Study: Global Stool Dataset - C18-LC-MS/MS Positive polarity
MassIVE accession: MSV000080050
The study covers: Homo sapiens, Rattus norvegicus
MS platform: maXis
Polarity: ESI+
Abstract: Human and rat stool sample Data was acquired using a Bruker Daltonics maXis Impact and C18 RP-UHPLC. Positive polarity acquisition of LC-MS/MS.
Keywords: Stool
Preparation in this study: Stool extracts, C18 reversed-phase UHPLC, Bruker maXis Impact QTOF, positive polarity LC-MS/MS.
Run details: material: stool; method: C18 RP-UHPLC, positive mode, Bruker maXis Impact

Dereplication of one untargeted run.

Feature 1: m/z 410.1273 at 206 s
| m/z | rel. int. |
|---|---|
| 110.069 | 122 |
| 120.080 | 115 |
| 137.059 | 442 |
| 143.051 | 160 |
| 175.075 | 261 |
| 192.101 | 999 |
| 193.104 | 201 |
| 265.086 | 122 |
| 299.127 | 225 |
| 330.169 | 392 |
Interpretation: Peaks explained: 330.169 C19H24NO4+, 192.101 C11H14NO2+, 175.075 C11H11O2+, 137.059 C8H9O2+. C19H24NO7S+; most likely C19H23NO7S as [M+H]+. No structure assigned.

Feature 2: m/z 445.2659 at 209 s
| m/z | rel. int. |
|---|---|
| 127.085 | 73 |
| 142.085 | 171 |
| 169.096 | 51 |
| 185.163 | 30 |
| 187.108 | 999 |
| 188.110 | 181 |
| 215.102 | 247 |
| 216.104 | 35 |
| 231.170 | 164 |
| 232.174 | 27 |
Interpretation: Fragments: 231.170 C11H23N2O3+, 215.102 C9H15N2O4+, 187.108 C8H15N2O3+, 169.096 C8H13N2O2+, 142.085 C7H12NO2+, 127.085 C6H11N2O+. C20H37N4O7+; most likely C20H36N4O7 as [M+H]+. No structure assigned.
Possible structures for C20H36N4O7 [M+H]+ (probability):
  CC(C)CC(NC(=O)C(NC(=O)C(N)CC(=O)O)C(C)C)C(=O)NC(C(=O)O)C(C)C (in silico), p=16%
  CCC(C)C(NC(=O)C(NC(=O)C(N)CC(=O)O)C(C)C)C(=O)NC(C(=O)O)C(C)C (in silico), p=5%
  something else, p=79%

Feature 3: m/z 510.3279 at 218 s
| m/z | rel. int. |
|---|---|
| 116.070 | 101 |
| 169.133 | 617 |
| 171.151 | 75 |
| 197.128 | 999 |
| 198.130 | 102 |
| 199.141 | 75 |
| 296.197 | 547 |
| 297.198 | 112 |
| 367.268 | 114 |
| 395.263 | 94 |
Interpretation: Fragment formulas: 367.268 C19H35N4O3+, 296.197 C15H26N3O3+, 197.128 C10H17N2O2+, 169.133 C9H17N2O+. C25H44N5O6+; most likely C25H43N5O6 as [M+H]+. No structure assigned.
Possible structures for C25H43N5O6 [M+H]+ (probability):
  CC(C)C(NC(=O)C1CCCN1)C(=O)NC(C(=O)NC(C(=O)N1CCCC1C(=O)O)C(C)C)C(C)C (in silico), p=16%
  CC(C)C(N)C(=O)NC(C(=O)N1CCCC1C(=O)NC(C(=O)N1CCCC1C(=O)O)C(C)C)C(C)C, p=8%
  CC(C)C(N)C(=O)NC(C(=O)NC(C(=O)N1CCCC1C(=O)N1CCCC1C(=O)O)C(C)C)C(C)C, p=7%
  something else, p=69%

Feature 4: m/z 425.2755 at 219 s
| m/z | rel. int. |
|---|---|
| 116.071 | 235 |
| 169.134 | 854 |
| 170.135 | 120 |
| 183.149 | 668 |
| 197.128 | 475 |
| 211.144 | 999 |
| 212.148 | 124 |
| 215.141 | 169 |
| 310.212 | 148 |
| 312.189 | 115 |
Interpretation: Main product ions: 211.144 C11H19N2O2+, 183.149 C10H19N2O+, 169.134 C9H17N2O+. C21H37N4O5+; most likely C21H36N4O5 as [M+H]+. No structure assigned.
Possible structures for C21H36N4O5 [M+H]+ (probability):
  CC(C)CC(N)C(=O)N1CCCC1C(=O)NC(C(=O)N1CCCC1C(=O)O)C(C)C (in silico), p=14%
  CCC(C)C(N)C(=O)N1CCCC1C(=O)NC(C(=O)N1CCCC1C(=O)O)C(C)C (in silico), p=4%
  something else, p=82%

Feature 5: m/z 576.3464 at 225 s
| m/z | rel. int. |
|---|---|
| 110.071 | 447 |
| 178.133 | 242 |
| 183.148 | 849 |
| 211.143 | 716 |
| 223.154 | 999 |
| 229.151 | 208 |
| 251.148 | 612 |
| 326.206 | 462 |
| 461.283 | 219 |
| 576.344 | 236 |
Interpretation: C28H46N7O6+; most likely C28H45N7O6 as [M+H]+. No structure assigned.
Possible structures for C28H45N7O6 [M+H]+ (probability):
  CC(C)CC(NC(=O)C1CCCN1C(=O)C(CC(C)C)NC(=O)C(N)Cc1cnc[nH]1)C(=O)N1CCCC1C(=O)O, p=13%
  CCC(C)C(NC(=O)C1CCCN1C(=O)C(NC(=O)C(N)Cc1cnc[nH]1)C(C)CC)C(=O)N1CCCC1C(=O)O (in silico), p=4%
  CCC(C)C(NC(=O)C(N)Cc1cnc[nH]1)C(=O)N1CCCC1C(=O)NC(CC(C)C)C(=O)N1CCCC1C(=O)O (in silico), p=3%
  something else, p=80%
